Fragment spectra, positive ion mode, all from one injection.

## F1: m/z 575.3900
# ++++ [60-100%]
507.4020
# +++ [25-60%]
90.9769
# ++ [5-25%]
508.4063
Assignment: Unknown. RT = 596 s

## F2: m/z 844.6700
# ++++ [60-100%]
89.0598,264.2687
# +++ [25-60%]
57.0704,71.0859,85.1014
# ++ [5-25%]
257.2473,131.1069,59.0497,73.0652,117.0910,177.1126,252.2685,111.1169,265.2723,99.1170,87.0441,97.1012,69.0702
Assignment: Composition C44H94NO13+; not identified further. Likely class: Organooxygen compounds. Estimated probability 0.91. RT = 567 s.
Peak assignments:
57.0704: C4H9+
59.0497: C3H7O+
69.0702: C5H9+
71.0859: C5H11+
73.0652: C4H9O+
85.1014: C6H13+
87.0441: C4H7O2+
97.1012: C7H13+
99.1170: C7H15+
111.1169: C8H15+
117.0910: C6H13O2+
131.1069: C7H15O2+
252.2685: C17H34N+
257.2473: C16H33O2+
264.2687: C18H34N+

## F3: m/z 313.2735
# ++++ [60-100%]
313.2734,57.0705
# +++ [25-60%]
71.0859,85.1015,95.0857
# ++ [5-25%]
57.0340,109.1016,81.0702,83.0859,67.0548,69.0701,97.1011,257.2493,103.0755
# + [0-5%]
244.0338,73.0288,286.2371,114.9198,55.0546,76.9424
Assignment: Composition C19H37O3+; not identified further. Likely class: Glycerolipids. Estimated probability 1.00. RT = 570 s.
Peak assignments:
55.0546: C4H7+
57.0340: C3H5O+
57.0705: C4H9+
67.0548: C5H7+
69.0701: C5H9+
71.0859: C5H11+
73.0288: C3H5O2+
81.0702: C6H9+
83.0859: C6H11+
85.1015: C6H13+
95.0857: C7H11+
97.1011: C7H13+
103.0755: C5H11O2+
109.1016: C8H13+
313.2734: C19H37O3+ precursor

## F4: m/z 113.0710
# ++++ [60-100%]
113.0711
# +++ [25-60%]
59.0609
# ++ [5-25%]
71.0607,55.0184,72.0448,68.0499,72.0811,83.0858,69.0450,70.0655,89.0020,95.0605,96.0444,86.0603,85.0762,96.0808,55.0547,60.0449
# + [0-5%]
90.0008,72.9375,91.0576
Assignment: Ion C5H9N2O+, likely [M+H]+ of C5H8N2O; structure open. Estimated probability 0.80. RT = 559 s.
Peak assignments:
55.0184: C3H3O+ loss of C2H6N2
55.0547: C4H7+ loss of CH2N2O
59.0609: C2H7N2+ loss of C3H2O
60.0449: C2H6NO+ loss of C3H3N
68.0499: C4H6N+ loss of CH3NO
69.0450: C3H5N2+ loss of C2H4O
70.0655: C4H8N+ loss of HNCO
71.0607: C3H7N2+ loss of C2H2O
72.0448: C3H6NO+ loss of C2H3N
85.0762: C4H9N2+ loss of CO
86.0603: C4H8NO+ loss of HCN
95.0605: C5H7N2+ loss of H2O
96.0444: C5H6NO+ loss of NH3
113.0711: C5H9N2O+ precursor
Chance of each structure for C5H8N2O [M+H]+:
2-methyl-4,5-dihydro-1H-pyrimidin-6-one, CC1=NCCC(=O)N1, p=9%
N-(1-aminoethylidene)prop-2-enamide, C=CC(=O)N=C(C)N, p=4%
6-Methyl-2,3,4,5-tetrahydropyridazin-3-one, CC1=NNC(=O)CC1, p=4%
not listed, p=83%

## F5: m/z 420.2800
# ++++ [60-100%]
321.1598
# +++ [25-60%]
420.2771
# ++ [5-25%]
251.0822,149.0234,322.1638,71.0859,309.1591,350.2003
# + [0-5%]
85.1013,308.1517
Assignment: Unknown. RT = 581 s

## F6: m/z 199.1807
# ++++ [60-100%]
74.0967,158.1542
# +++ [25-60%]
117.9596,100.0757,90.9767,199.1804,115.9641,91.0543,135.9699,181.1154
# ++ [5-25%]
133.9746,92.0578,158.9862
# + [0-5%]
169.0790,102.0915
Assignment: Composition C11H23N2O+; not identified further. Likely class: Organic carbonic acids and derivatives. Estimated probability 0.96. RT = 596 s.
Peak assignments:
74.0967: C4H12N+
91.0543: C7H7+
100.0757: C5H10NO+ loss of C6H13N
102.0915: C5H12NO+ loss of C6H11N
158.1542: C9H20NO+ loss of C2H3N
199.1804: C11H23N2O+ precursor

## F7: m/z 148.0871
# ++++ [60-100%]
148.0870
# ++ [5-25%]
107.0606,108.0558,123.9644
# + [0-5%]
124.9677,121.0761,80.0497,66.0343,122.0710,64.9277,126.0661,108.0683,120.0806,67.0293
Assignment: Composition C8H10N3+; not identified further. Estimated probability 1.00. RT = 575 s.
Peak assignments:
66.0343: C4H4N+ loss of C4H6N2
67.0293: C3H3N2+ loss of C5H7N
80.0497: C5H6N+ loss of C3H4N2
107.0606: C6H7N2+ loss of C2H3N
108.0558: C5H6N3+ loss of C3H4
108.0683: C6H8N2+•
121.0761: C7H9N2+ loss of HCN
122.0710: C6H8N3+ loss of C2H2
148.0870: C8H10N3+ precursor

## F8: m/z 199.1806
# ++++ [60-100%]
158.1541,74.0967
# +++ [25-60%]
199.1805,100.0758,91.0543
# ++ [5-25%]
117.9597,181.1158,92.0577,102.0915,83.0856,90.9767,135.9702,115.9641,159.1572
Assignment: Composition C11H23N2O+; not identified further. Likely class: Organic carbonic acids and derivatives. Estimated probability 0.99. RT = 565 s.
Peak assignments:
74.0967: C4H12N+
83.0856: C6H11+
91.0543: C7H7+
100.0758: C5H10NO+ loss of C6H13N
102.0915: C5H12NO+ loss of C6H11N
158.1541: C9H20NO+ loss of C2H3N
199.1805: C11H23N2O+ precursor

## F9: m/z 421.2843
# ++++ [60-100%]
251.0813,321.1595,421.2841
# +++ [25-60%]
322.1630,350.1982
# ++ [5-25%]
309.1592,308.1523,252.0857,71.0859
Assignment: Ion C27H37N2O2+, likely [M+H]+ of C27H36N2O2; structure open. Likely class: Anthracenes. Estimated probability 0.98. RT = 580 s.
Peak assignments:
71.0859: C5H11+
251.0813: C15H11N2O2+
308.1523: C19H20N2O2+•
309.1592: C19H21N2O2+
321.1595: C20H21N2O2+
350.1982: C22H26N2O2+•
421.2841: C27H37N2O2+ precursor
Chance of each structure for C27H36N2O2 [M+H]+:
1-(2-ethylhexylamino)-4-(pentylamino)anthracene-9,10-dione, CCCCCNc1ccc(NCC(CC)CCCC)c2c1C(=O)c1ccccc1C2=O, p=10%
CCCCCCCCNc1ccc(NCCCCC)c2c1C(=O)c1ccccc1C2=O (in silico), p=9%
CCCCC(CC)CNc1ccc(NCCC(C)C)c2c1C(=O)c1ccccc1C2=O, p=9%
not listed, p=72%

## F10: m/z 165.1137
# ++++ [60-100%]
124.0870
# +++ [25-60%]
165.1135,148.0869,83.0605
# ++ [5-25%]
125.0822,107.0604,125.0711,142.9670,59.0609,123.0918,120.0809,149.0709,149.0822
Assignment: Composition C8H13N4+; not identified further. Estimated probability 1.00. RT = 558 s.
Peak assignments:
59.0609: C2H7N2+
83.0605: C4H7N2+ loss of C4H6N2
107.0604: C6H7N2+ loss of C2H6N2
123.0918: C7H11N2+ loss of CH2N2
124.0870: C6H10N3+ loss of C2H3N
125.0822: C5H9N4+ loss of C3H4
148.0869: C8H10N3+ loss of NH3
149.0822: C7H9N4+ loss of CH4
165.1135: C8H13N4+ precursor

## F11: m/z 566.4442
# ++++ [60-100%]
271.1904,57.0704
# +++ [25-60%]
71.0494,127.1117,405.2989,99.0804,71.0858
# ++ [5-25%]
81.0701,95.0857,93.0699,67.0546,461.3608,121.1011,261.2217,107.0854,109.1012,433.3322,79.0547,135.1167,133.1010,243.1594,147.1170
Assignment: Level 3: TG 30:3 | C33H56O6 | [M+NH4]+. Only the total of carbons and double bonds is known. RT = 589 s.
Peak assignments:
57.0704: C4H9+
67.0546: C5H7+
71.0494: C4H7O+
71.0858: C5H11+
79.0547: C6H7+
81.0701: C6H9+
93.0699: C7H9+
95.0857: C7H11+
99.0804: C6H11O+
107.0854: C8H11+
109.1012: C8H13+
121.1011: C9H13+
127.1117: C8H15O+
133.1010: C10H13+
135.1167: C10H15+
147.1170: C11H15+
243.1594: C13H23O4+
261.2217: C18H29O+
271.1904: C15H27O4+
405.2989: C25H41O4+
433.3322: C27H45O4+
461.3608: C29H49O4+

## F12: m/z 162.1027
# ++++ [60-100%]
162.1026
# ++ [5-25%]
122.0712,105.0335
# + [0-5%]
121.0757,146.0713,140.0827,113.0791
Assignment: Composition C9H12N3+; not identified further. Estimated probability 1.00. RT = 588 s.
Peak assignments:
121.0757: C7H9N2+ loss of C2H3N
122.0712: C6H8N3+ loss of C3H4
146.0713: C8H8N3+ loss of CH4
162.1026: C9H12N3+ precursor

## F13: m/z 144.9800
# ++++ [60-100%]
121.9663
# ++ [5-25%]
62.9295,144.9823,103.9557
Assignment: Unknown. RT = 574 s

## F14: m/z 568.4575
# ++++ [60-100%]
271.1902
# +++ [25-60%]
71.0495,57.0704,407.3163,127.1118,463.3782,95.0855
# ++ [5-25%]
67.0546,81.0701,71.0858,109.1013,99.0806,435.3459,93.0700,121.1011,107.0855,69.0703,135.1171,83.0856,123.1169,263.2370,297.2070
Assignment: triacylglycerol; TG 30:2; C33H58O6; [M+NH4]+. Sum composition; the individual chains are not resolved. RT = 600 s.
Peak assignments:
57.0704: C4H9+
67.0546: C5H7+
69.0703: C5H9+
71.0495: C4H7O+
71.0858: C5H11+
81.0701: C6H9+
83.0856: C6H11+
93.0700: C7H9+
95.0855: C7H11+
99.0806: C6H11O+
107.0855: C8H11+
109.1013: C8H13+
121.1011: C9H13+
123.1169: C9H15+
127.1118: C8H15O+
135.1171: C10H15+
263.2370: C18H31O+
271.1902: C15H27O4+
297.2070: C17H29O4+
407.3163: C25H43O4+
435.3459: C27H47O4+
463.3782: C29H51O4+

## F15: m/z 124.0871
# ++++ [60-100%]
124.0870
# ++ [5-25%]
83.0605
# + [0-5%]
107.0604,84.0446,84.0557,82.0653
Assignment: Composition C6H10N3+; not identified further. Likely class: Diazines. Estimated probability 1.00. RT = 579 s.
Peak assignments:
82.0653: C5H8N+ loss of CH2N2
83.0605: C4H7N2+ loss of C2H3N
84.0557: C3H6N3+ loss of C3H4
107.0604: C6H7N2+ loss of NH3
124.0870: C6H10N3+ precursor

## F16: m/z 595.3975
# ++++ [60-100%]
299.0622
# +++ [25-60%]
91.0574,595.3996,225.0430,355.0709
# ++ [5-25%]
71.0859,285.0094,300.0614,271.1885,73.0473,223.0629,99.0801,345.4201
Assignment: Not annotated. RT = 584 s

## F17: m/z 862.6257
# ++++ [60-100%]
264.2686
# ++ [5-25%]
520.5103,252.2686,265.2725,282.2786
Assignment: Hex2Cer 18:1;O2/16:0, C46H87NO13, [M+H]+ (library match). Double-bond positions are not determined. Belongs to dihexosylceramide. RT = 570 s.
Peak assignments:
252.2686: C17H34N+
264.2686: C18H34N+
282.2786: C18H36NO+
520.5103: C34H66NO2+

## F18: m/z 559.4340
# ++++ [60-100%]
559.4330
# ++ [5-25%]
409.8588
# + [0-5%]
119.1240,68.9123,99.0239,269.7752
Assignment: No annotation. RT = 600 s

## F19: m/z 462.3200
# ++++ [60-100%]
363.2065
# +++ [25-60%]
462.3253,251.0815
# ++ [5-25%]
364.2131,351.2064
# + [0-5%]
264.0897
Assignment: No annotation. RT = 603 s

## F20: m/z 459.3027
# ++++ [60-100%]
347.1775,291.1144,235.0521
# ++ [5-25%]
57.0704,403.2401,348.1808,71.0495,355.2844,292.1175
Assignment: Ion C28H44O3P+, likely [M+H]+ of C28H43O3P; structure open. Estimated probability 0.90. RT = 567 s.
Peak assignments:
57.0704: C4H9+
235.0521: C12H12O3P+
291.1144: C16H20O3P+
347.1775: C20H28O3P+
403.2401: C24H36O3P+ loss of C4H8
Chance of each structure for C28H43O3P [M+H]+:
bis(2,4-ditert-butylphenyl) hydrogen phosphite, CC(C)(C)c1ccc(OP(O)Oc2ccc(C(C)(C)C)cc2C(C)(C)C)c(C(C)(C)C)c1, p=49%
bis(3,5-ditert-butylphenyl) hydrogen phosphite, CC(C)(C)c1cc(OP(O)Oc2cc(C(C)(C)C)cc(C(C)(C)C)c2)cc(C(C)(C)C)c1, p=3%
bis(3,4-ditert-butylphenyl) hydrogen phosphite, CC(C)(C)c1ccc(OP(O)Oc2ccc(C(C)(C)C)c(C(C)(C)C)c2)cc1C(C)(C)C, p=3%
not listed, p=45%

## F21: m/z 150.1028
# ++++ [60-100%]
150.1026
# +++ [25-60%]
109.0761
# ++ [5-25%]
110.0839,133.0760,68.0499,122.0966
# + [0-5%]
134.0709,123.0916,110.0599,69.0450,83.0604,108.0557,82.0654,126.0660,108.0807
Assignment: Composition C8H12N3+; not identified further. Estimated probability 1.00. RT = 606 s.
Peak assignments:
68.0499: C4H6N+ loss of C4H6N2
69.0450: C3H5N2+ loss of C5H7N
82.0654: C5H8N+ loss of C3H4N2
83.0604: C4H7N2+ loss of C4H5N
108.0557: C5H6N3+ loss of C3H6
108.0807: C7H10N+ loss of CH2N2
109.0761: C6H9N2+ loss of C2H3N
123.0916: C7H11N2+ loss of HCN
133.0760: C8H9N2+ loss of NH3
134.0709: C7H8N3+ loss of CH4
150.1026: C8H12N3+ precursor

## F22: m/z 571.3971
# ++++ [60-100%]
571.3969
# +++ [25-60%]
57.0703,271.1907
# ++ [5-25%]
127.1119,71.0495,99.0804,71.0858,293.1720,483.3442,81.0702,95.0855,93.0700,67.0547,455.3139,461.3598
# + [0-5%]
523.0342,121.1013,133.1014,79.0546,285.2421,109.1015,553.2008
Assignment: Ion C33H56NaO6+, likely [M+Na]+ of C33H56O6; structure open. Likely class: Glycerolipids. Estimated probability 0.98. RT = 588 s.
Peak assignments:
57.0703: C4H9+
67.0547: C5H7+
71.0495: C4H7O+
71.0858: C5H11+
79.0546: C6H7+
81.0702: C6H9+
93.0700: C7H9+
95.0855: C7H11+
99.0804: C6H11O+
109.1015: C8H13+
121.1013: C9H13+
127.1119: C8H15O+
133.1014: C10H13+
271.1907: C15H27O4+
285.2421: C17H33O3+
293.1720: C15H26NaO4+
455.3139: C27H44NaO4+
461.3598: C27H50NaO4+
483.3442: C29H48NaO4+ loss of C4H8O2
571.3969: C33H56NaO6+ precursor

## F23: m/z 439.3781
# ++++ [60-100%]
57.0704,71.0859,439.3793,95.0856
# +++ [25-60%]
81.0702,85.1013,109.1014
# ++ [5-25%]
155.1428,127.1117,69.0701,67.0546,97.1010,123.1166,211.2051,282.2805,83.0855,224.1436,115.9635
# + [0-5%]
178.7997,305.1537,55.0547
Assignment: Ion C27H51O4+, likely [M+H-H2O]+ of C27H52O5; structure open. Likely class: Glycerolipids. Estimated probability 0.91. RT = 581 s.
Peak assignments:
55.0547: C4H7+
57.0704: C4H9+
67.0546: C5H7+
69.0701: C5H9+
71.0859: C5H11+
81.0702: C6H9+
83.0855: C6H11+
85.1013: C6H13+
95.0856: C7H11+
97.1010: C7H13+
109.1014: C8H13+
123.1166: C9H15+
127.1117: C8H15O+
155.1428: C10H19O+
211.2051: C14H27O+
439.3793: C27H51O4+ precursor

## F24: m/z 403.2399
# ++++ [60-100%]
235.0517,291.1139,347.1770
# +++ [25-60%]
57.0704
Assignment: Ion C24H36O3P+, likely [M+H]+ of C24H35O3P; structure open. Likely class: Benzene and substituted derivatives. Estimated probability 0.97. RT = 570 s.
Peak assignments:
57.0704: C4H9+
235.0517: C12H12O3P+
291.1139: C16H20O3P+
347.1770: C20H28O3P+ loss of C4H8
Chance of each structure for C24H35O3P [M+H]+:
CC(C)(C)c1ccc(OP(O)Oc2ccc(C(C)(C)C)cc2C(C)(C)C)cc1, p=12%
CC(C)(C)c1ccc(OP(O)Oc2ccccc2C(C)(C)C)c(C(C)(C)C)c1, p=9%
CCCCOP(Oc1ccc(C(C)(C)C)cc1)Oc1ccc(C(C)(C)C)cc1 (in silico), p=4%
not listed, p=75%

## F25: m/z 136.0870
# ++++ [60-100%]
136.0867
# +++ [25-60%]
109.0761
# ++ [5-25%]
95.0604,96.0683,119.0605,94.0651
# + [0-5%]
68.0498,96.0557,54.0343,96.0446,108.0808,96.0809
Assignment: Composition C7H10N3+; not identified further. Estimated probability 1.00. RT = 561 s.
Peak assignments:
54.0343: C3H4N+ loss of C4H6N2
68.0498: C4H6N+ loss of C3H4N2
94.0651: C6H8N+ loss of CH2N2
95.0604: C5H7N2+ loss of C2H3N
96.0557: C4H6N3+ loss of C3H4
96.0809: C6H10N+ loss of CN2
109.0761: C6H9N2+ loss of HCN
119.0605: C7H7N2+ loss of NH3
136.0867: C7H10N3+ precursor

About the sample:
Organism: Escherichia coli
Mass spectrometer: Q Exactive
Preparation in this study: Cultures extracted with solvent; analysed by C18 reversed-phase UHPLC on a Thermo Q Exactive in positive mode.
Method: C18 RP-UHPLC positive, Q Exactive
Data set: cheese cultures - Jan 2018
Tags: cheese, bacteria, fungi, untargeted
